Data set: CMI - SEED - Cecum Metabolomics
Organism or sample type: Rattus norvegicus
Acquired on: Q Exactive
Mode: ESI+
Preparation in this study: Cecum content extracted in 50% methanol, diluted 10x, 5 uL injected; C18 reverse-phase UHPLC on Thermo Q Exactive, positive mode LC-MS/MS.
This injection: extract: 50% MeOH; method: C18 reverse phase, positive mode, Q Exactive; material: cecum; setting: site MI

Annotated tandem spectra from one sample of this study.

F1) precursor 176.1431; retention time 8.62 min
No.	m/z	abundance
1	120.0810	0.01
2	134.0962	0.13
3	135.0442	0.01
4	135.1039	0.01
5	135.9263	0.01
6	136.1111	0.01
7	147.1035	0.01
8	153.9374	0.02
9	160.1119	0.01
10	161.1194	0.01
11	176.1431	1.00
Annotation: Composition C12H18N+; not identified further. (p = 1.00).
Fragment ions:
  176.1431 C12H18N+ (precursor)
  160.1119 C11H14N+ (CH4 lost)
  136.1111 C9H14N+ (C3H4 lost)
  134.0962 C9H12N+ (C3H6 lost)
  120.0810 C8H10N+ (C4H8 lost)

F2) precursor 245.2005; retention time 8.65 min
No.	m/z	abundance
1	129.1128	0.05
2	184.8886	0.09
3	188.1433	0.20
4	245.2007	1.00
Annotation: Ion C16H25N2+, likely [M+H]+ of C16H24N2; structure open. (p = 0.95).
Fragment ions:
  245.2007 C16H25N2+ (precursor)
  188.1433 C13H18N+ (C3H7N lost)

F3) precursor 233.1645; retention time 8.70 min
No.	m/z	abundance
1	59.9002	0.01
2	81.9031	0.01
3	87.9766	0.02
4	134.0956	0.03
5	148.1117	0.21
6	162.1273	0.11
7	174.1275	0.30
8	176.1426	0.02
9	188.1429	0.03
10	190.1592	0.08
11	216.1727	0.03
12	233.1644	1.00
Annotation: Ion C14H21N2O+, likely [M+H]+ of C14H20N2O; structure open. (p = 0.80).
Fragment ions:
  233.1644 C14H21N2O+ (precursor)
  190.1592 C13H20N+ (HNCO lost)
  188.1429 C13H18N+ (CH3NO lost)
  176.1426 C12H18N+ (C2H3NO lost)
  174.1275 C12H16N+ (C2H5NO lost)
  162.1273 C11H16N+ (C3H5NO lost)
  148.1117 C10H14N+ (C4H7NO lost)
  134.0956 C9H12N+ (C5H9NO lost)

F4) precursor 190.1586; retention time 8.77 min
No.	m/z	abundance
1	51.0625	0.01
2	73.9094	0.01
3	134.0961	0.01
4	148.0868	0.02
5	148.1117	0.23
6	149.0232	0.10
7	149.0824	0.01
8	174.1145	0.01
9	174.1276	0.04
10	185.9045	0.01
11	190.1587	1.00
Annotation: Composition C13H20N+; not identified further. (p = 1.00).
Fragment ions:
  190.1587 C13H20N+ (precursor)
  174.1276 C12H16N+ (CH4 lost)
  148.1117 C10H14N+ (C3H6 lost)
  134.0961 C9H12N+ (C4H8 lost)

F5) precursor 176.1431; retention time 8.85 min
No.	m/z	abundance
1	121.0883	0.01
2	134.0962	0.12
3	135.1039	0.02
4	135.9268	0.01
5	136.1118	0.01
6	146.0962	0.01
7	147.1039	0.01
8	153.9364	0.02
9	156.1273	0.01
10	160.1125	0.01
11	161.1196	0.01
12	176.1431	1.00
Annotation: Composition C12H18N+; not identified further. (p = 1.00).
Fragment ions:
  176.1431 C12H18N+ (precursor)
  160.1125 C11H14N+ (CH4 lost)
  146.0962 C10H12N+ (C2H6 lost)
  136.1118 C9H14N+ (C3H4 lost)
  135.1039 C9H13N+•
  134.0962 C9H12N+ (C3H6 lost)

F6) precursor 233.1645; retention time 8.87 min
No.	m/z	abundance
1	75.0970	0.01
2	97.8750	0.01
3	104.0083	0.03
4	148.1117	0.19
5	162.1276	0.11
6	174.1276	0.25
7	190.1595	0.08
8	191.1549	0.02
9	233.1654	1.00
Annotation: Ion C14H21N2O+, likely [M+H]+ of C14H20N2O; structure open. (p = 0.79).
Fragment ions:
  233.1654 C14H21N2O+ (precursor)
  191.1549 C12H19N2+ (C2H2O lost)
  190.1595 C13H20N+ (HNCO lost)
  174.1276 C12H16N+ (C2H5NO lost)
  162.1276 C11H16N+ (C3H5NO lost)
  148.1117 C10H14N+ (C4H7NO lost)

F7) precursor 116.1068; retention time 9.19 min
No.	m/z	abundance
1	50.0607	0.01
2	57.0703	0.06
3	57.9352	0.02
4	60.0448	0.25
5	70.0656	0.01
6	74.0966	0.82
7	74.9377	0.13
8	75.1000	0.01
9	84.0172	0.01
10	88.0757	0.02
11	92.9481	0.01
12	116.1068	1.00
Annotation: Composition C6H14NO+; not identified further. Likely class: Carboxylic acids and derivatives. (p = 1.00).
Fragment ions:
  116.1068 C6H14NO+ (precursor)
  74.0966 C4H12N+ (C2H2O lost)
  60.0448 C2H6NO+ (C4H8 lost)
  57.0703 C4H9+ (C2H5NO lost)

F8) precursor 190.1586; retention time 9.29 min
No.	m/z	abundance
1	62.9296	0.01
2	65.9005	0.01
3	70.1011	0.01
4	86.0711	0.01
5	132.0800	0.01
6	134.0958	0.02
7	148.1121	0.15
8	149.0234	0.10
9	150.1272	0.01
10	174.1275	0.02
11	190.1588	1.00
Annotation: Composition C13H20N+; not identified further. (p = 1.00).
Fragment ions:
  190.1588 C13H20N+ (precursor)
  174.1275 C12H16N+ (CH4 lost)
  150.1272 C10H16N+ (C3H4 lost)
  148.1121 C10H14N+ (C3H6 lost)
  134.0958 C9H12N+ (C4H8 lost)
  132.0800 C9H10N+ (C4H10 lost)

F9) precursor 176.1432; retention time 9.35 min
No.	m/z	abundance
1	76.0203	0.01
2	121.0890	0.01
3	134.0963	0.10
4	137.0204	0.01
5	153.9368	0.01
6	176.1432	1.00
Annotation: Composition C12H18N+; not identified further. (p = 0.97).
Fragment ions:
  176.1432 C12H18N+ (precursor)
  134.0963 C9H12N+ (C3H6 lost)

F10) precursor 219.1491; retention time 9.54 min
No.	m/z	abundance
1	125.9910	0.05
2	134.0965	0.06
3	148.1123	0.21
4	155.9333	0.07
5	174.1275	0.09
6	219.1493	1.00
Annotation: Composition C13H19N2O+; not identified further. (p = 0.99).
Fragment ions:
  219.1493 C13H19N2O+ (precursor)
  174.1275 C12H16N+ (CH3NO lost)
  148.1123 C10H14N+ (C3H5NO lost)
  134.0965 C9H12N+ (C4H7NO lost)

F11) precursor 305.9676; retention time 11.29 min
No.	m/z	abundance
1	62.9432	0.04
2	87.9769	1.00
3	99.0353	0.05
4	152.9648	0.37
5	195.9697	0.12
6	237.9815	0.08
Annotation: No annotation.

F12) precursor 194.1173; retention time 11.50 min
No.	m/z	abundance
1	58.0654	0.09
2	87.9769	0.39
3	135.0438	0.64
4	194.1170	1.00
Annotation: Ion C11H16NO2+, likely [M+H]+ of C11H15NO2; structure open. (p = 0.91).
Possible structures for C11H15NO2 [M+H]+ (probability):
  12% 1,3-Benzodioxolylbutanamine, CCC(N)Cc1ccc2c(c1)OCO2
  7% CNC(C)Cc1cccc(C(=O)O)c1 (in silico)
  81% not listed
Fragment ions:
  194.1170 C11H16NO2+ (precursor)
  135.0438 C8H7O2+ (C3H9N lost)
  58.0654 C3H8N+
